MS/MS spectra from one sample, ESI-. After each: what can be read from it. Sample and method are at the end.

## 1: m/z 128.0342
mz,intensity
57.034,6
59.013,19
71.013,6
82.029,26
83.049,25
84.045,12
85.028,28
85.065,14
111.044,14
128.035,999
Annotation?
The ion is C5H6NO3-.
Peak formulas, by exact mass: 57.034 C3H5O-; 59.013 C2H3O2-; 71.013 C3H3O2-; 82.029 C4H4NO-; 84.045 C4H6NO-; 85.028 C4H5O2-; 128.035 C5H6NO3- precursor

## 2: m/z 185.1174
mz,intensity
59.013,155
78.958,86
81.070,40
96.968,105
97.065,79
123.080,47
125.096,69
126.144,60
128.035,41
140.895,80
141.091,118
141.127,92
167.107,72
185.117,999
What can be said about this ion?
The ion is C10H17O3-.
Peak formulas, by exact mass: 59.013 C2H3O2-; 81.070 C6H9-; 97.065 C6H9O-; 123.080 C8H11O-; 125.096 C8H13O-; 141.091 C8H13O2-; 141.127 C9H17O-; 167.107 C10H15O2-; 185.117 C10H17O3- precursor

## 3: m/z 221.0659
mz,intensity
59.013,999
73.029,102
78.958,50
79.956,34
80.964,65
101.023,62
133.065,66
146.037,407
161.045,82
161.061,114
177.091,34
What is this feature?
The ion is C8H13O7-.
Peak formulas, by exact mass: 59.013 C2H3O2-; 73.029 C3H5O2-; 101.023 C4H5O3-

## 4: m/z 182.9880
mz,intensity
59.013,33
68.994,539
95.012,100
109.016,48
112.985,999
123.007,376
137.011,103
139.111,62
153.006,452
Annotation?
The ion is C3HF6O2-.
Peak formulas, by exact mass: 68.994 CF3-; 112.985 C2F3O2-

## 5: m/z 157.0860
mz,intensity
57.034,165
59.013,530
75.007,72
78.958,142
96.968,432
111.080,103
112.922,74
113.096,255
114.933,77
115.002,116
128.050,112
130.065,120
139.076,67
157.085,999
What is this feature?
The ion is C8H13O3-.
Peak formulas, by exact mass: 57.034 C3H5O-; 59.013 C2H3O2-; 75.007 C2H3O3-; 111.080 C7H11O-; 113.096 C7H13O-; 139.076 C8H11O2-; 157.085 C8H13O3- precursor

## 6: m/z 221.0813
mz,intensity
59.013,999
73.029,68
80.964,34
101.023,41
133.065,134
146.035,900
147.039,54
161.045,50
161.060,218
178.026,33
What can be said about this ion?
The ion is C12H13O4-.
Peak formulas, by exact mass: 59.013 C2H3O2-; 73.029 C3H5O2-; 101.023 C4H5O3-; 133.065 C9H9O-; 146.035 C9H6O2-•; 161.060 C10H9O2-

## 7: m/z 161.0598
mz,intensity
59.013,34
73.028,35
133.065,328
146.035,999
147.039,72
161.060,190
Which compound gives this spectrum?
The ion is C10H9O2-.
Peak formulas, by exact mass: 133.065 C9H9O-; 146.035 C9H6O2-•; 161.060 C10H9O2- precursor

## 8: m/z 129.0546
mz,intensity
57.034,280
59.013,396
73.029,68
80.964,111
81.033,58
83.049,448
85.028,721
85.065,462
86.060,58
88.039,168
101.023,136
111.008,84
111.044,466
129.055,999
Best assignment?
The ion is C6H9O3-.
Peak formulas, by exact mass: 57.034 C3H5O-; 59.013 C2H3O2-; 73.029 C3H5O2-; 81.033 C5H5O-; 83.049 C5H7O-; 85.028 C4H5O2-; 85.065 C5H9O-; 101.023 C4H5O3-; 111.044 C6H7O2-; 129.055 C6H9O3- precursor

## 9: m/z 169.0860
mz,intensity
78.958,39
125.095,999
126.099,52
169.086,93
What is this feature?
The ion is C9H13O3-.
Peak formulas, by exact mass: 125.095 C8H13O-; 169.086 C9H13O3- precursor

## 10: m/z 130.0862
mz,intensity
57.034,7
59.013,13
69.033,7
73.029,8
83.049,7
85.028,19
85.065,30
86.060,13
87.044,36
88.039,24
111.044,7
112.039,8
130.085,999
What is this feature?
The ion is C6H12NO2-.
Peak formulas, by exact mass: 57.034 C3H5O-; 59.013 C2H3O2-; 69.033 C4H5O-; 73.029 C3H5O2-; 83.049 C5H7O-; 85.028 C4H5O2-; 85.065 C5H9O-; 86.060 C4H8NO-; 87.044 C4H7O2-; 88.039 C3H6NO2-; 130.085 C6H12NO2- precursor

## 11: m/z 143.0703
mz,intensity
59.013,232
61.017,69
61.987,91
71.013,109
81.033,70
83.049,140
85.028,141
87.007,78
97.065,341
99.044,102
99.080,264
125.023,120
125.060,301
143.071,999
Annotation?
The ion is C7H11O3-.
Peak formulas, by exact mass: 59.013 C2H3O2-; 71.013 C3H3O2-; 81.033 C5H5O-; 83.049 C5H7O-; 85.028 C4H5O2-; 87.007 C3H3O3-; 97.065 C6H9O-; 99.044 C5H7O2-; 99.080 C6H11O-; 125.060 C7H9O2-; 143.071 C7H11O3- precursor

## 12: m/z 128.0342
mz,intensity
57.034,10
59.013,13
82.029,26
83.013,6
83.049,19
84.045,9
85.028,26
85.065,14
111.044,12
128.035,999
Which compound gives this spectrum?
The ion is C5H6NO3-.
Peak formulas, by exact mass: 57.034 C3H5O-; 59.013 C2H3O2-; 82.029 C4H4NO-; 83.013 C4H3O2-; 84.045 C4H6NO-; 85.028 C4H5O2-; 128.035 C5H6NO3- precursor

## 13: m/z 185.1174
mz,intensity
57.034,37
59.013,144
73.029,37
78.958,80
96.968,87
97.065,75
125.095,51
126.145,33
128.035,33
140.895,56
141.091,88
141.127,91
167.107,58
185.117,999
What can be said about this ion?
The ion is C10H17O3-.
Peak formulas, by exact mass: 57.034 C3H5O-; 59.013 C2H3O2-; 73.029 C3H5O2-; 97.065 C6H9O-; 125.095 C8H13O-; 141.091 C8H13O2-; 141.127 C9H17O-; 167.107 C10H15O2-; 185.117 C10H17O3- precursor

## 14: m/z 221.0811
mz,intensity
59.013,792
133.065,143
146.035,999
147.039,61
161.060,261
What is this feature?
The ion is C12H13O4-.
Peak formulas, by exact mass: 59.013 C2H3O2-; 133.065 C9H9O-; 146.035 C9H6O2-•; 161.060 C10H9O2-

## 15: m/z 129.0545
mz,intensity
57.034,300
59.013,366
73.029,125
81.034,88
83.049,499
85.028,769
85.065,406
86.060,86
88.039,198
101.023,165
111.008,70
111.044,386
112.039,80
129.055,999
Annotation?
The ion is C6H9O3-.
Peak formulas, by exact mass: 57.034 C3H5O-; 59.013 C2H3O2-; 73.029 C3H5O2-; 81.034 C5H5O-; 83.049 C5H7O-; 85.028 C4H5O2-; 85.065 C5H9O-; 101.023 C4H5O3-; 111.044 C6H7O2-; 129.055 C6H9O3- precursor

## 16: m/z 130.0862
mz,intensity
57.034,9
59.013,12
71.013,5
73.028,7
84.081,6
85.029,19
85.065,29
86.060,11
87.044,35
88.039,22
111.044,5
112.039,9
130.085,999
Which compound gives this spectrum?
The ion is C6H12NO2-.
Peak formulas, by exact mass: 57.034 C3H5O-; 59.013 C2H3O2-; 71.013 C3H3O2-; 73.028 C3H5O2-; 84.081 C5H10N-; 85.029 C4H5O2-; 85.065 C5H9O-; 86.060 C4H8NO-; 87.044 C4H7O2-; 88.039 C3H6NO2-; 130.085 C6H12NO2- precursor

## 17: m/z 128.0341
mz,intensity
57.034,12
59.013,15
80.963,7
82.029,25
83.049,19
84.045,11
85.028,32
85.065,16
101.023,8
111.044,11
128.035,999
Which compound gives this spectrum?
The ion is C5H6NO3-.
Peak formulas, by exact mass: 57.034 C3H5O-; 59.013 C2H3O2-; 82.029 C4H4NO-; 84.045 C4H6NO-; 85.028 C4H5O2-; 101.023 C4H5O3-; 128.035 C5H6NO3- precursor

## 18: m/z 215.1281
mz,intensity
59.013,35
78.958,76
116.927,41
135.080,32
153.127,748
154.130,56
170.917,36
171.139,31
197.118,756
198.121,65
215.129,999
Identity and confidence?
C11H20O4, seen as [M-H]-. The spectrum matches Undecanedioic acid, C(CCCCCCCCC(=O)O)C(=O)O (MSI level 2). Shorthand FA 11:1;O2. Isomers are not excluded. Compound class: Lipids and lipid-like molecules / Fatty Acyls.
Peak formulas, by exact mass: 153.127 C10H17O-; 215.129 C11H19O4- precursor

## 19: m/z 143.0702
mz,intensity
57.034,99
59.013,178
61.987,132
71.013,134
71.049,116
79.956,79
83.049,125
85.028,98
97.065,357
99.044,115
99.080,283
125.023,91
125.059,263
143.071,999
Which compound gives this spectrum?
The ion is C7H11O3-.
Peak formulas, by exact mass: 57.034 C3H5O-; 59.013 C2H3O2-; 71.013 C3H3O2-; 71.049 C4H7O-; 83.049 C5H7O-; 85.028 C4H5O2-; 97.065 C6H9O-; 99.044 C5H7O2-; 99.080 C6H11O-; 125.059 C7H9O2-; 143.071 C7H11O3- precursor

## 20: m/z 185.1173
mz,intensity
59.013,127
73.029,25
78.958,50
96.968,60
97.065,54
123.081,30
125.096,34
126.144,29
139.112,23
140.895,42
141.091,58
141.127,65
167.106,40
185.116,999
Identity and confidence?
The ion is C10H17O3-.
Peak formulas, by exact mass: 59.013 C2H3O2-; 73.029 C3H5O2-; 97.065 C6H9O-; 123.081 C8H11O-; 125.096 C8H13O-; 139.112 C9H15O-; 141.091 C8H13O2-; 141.127 C9H17O-; 167.106 C10H15O2-; 185.116 C10H17O3- precursor

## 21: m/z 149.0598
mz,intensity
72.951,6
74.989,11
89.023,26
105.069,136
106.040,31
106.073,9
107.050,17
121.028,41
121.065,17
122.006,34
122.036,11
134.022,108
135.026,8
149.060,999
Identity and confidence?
Ion C9H9O2-, likely [M-H]- of C9H10O2; structure open.
Peak formulas, by exact mass: 105.069 C8H9-; 106.040 C7H6O-•; 107.050 C7H7O-; 121.028 C7H5O2-; 121.065 C8H9O-; 149.060 C9H9O2- precursor
Chance of each structure for C9H10O2 [M-H]-: Hydrocinnamic acid, O=C(O)CCc1ccccc1: 0.20; 4-ethylbenzoic-acid, CCc1ccc(C(=O)O)cc1: 0.04; 3-Methylphenylacetic acid, Cc1cccc(CC(=O)O)c1: 0.04; other: 0.72

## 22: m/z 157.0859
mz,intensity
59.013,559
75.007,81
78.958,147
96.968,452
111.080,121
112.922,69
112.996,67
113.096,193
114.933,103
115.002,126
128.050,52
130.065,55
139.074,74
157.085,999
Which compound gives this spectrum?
The ion is C8H13O3-.
Peak formulas, by exact mass: 59.013 C2H3O2-; 75.007 C2H3O3-; 111.080 C7H11O-; 113.096 C7H13O-; 139.074 C8H11O2-; 157.085 C8H13O3- precursor

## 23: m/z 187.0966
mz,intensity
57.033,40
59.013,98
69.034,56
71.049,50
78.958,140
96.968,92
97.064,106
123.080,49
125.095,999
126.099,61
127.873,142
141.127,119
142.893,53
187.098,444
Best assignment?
The ion is C9H15O4-.
Peak formulas, by exact mass: 57.033 C3H5O-; 59.013 C2H3O2-; 69.034 C4H5O-; 71.049 C4H7O-; 97.064 C6H9O-; 123.080 C8H11O-; 125.095 C8H13O-; 187.098 C9H15O4- precursor

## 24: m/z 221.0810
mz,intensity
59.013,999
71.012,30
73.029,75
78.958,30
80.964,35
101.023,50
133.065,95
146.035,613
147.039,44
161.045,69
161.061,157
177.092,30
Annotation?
The ion is C12H13O4-.
Peak formulas, by exact mass: 59.013 C2H3O2-; 73.029 C3H5O2-; 101.023 C4H5O3-; 133.065 C9H9O-; 146.035 C9H6O2-•

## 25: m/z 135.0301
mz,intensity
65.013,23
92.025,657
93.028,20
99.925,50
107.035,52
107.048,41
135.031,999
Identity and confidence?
Level 2: Hypoxanthine | C5H4N4O | [M-H]- | Oc1ncnc2[nH]cnc12. Belongs to Organoheterocyclic compounds / Imidazopyrimidines.
Peak formulas, by exact mass: 65.013 C3HN2-; 92.025 C4H2N3-; 107.035 C4H3N4-; 135.031 C5H3N4O- precursor

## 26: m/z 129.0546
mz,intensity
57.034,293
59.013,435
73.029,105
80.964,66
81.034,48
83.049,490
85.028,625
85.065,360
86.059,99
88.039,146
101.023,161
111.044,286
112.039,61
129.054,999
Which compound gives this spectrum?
The ion is C6H9O3-.
Peak formulas, by exact mass: 57.034 C3H5O-; 59.013 C2H3O2-; 73.029 C3H5O2-; 81.034 C5H5O-; 83.049 C5H7O-; 85.028 C4H5O2-; 85.065 C5H9O-; 101.023 C4H5O3-; 111.044 C6H7O2-; 129.054 C6H9O3- precursor

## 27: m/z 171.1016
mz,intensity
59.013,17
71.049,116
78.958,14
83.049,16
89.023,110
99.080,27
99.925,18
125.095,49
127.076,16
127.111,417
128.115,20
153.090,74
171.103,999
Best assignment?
Tentative: FA 9:1+1O (C9H16O3, [M-H]-), C(C=O)CCCCCCC(=O)O, or a close isomer. Class: Lipids and lipid-like molecules > Fatty Acyls.
Peak formulas, by exact mass: 71.049 C4H7O-; 99.080 C6H11O-; 125.095 C8H13O-; 127.111 C8H15O-; 153.090 C9H13O2-; 171.103 C9H15O3- precursor

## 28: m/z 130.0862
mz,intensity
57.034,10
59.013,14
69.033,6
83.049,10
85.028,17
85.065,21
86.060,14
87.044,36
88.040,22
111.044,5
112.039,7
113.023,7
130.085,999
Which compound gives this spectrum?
The ion is C6H12NO2-.
Peak formulas, by exact mass: 57.034 C3H5O-; 59.013 C2H3O2-; 69.033 C4H5O-; 83.049 C5H7O-; 85.028 C4H5O2-; 85.065 C5H9O-; 86.060 C4H8NO-; 87.044 C4H7O2-; 88.040 C3H6NO2-; 130.085 C6H12NO2- precursor

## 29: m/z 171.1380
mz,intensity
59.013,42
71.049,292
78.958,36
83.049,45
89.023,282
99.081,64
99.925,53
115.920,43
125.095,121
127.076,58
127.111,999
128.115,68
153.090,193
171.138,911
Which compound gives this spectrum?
Ion C10H19O2-, likely [M-H]- of C10H20O2; structure open. Class: Fatty Acyls.
Peak formulas, by exact mass: 59.013 C2H3O2-; 71.049 C4H7O-; 83.049 C5H7O-; 99.081 C6H11O-; 125.095 C8H13O-; 127.076 C7H11O2-; 127.111 C8H15O-; 171.138 C10H19O2- precursor

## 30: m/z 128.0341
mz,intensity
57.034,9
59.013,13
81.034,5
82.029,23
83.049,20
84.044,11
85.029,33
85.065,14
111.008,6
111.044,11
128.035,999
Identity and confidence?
The ion is C5H6NO3-.
Peak formulas, by exact mass: 57.034 C3H5O-; 59.013 C2H3O2-; 82.029 C4H4NO-; 84.044 C4H6NO-; 85.029 C4H5O2-; 111.008 C5H3O3-; 128.035 C5H6NO3- precursor

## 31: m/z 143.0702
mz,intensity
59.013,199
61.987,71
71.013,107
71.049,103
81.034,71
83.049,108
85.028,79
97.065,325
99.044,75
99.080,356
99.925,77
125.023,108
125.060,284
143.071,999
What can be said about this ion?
The ion is C7H11O3-.
Peak formulas, by exact mass: 59.013 C2H3O2-; 71.013 C3H3O2-; 71.049 C4H7O-; 81.034 C5H5O-; 83.049 C5H7O-; 85.028 C4H5O2-; 97.065 C6H9O-; 99.044 C5H7O2-; 99.080 C6H11O-; 125.060 C7H9O2-; 143.071 C7H11O3- precursor

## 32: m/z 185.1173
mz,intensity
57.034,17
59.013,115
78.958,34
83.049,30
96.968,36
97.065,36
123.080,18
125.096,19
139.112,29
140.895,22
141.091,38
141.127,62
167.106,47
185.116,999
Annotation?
The ion is C10H17O3-.
Peak formulas, by exact mass: 57.034 C3H5O-; 59.013 C2H3O2-; 83.049 C5H7O-; 97.065 C6H9O-; 123.080 C8H11O-; 125.096 C8H13O-; 139.112 C9H15O-; 141.091 C8H13O2-; 141.127 C9H17O-; 167.106 C10H15O2-; 185.116 C10H17O3- precursor

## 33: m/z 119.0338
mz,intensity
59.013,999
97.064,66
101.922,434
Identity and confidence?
The ion is C4H7O4-.
Peak formulas, by exact mass: 59.013 C2H3O2-

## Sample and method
Species named by the depositors: Rattus norvegicus
MS platform: Thermo Q Exactive HF-X Orbitrap
Method: negative ion mode, reversed phase HSS T3
This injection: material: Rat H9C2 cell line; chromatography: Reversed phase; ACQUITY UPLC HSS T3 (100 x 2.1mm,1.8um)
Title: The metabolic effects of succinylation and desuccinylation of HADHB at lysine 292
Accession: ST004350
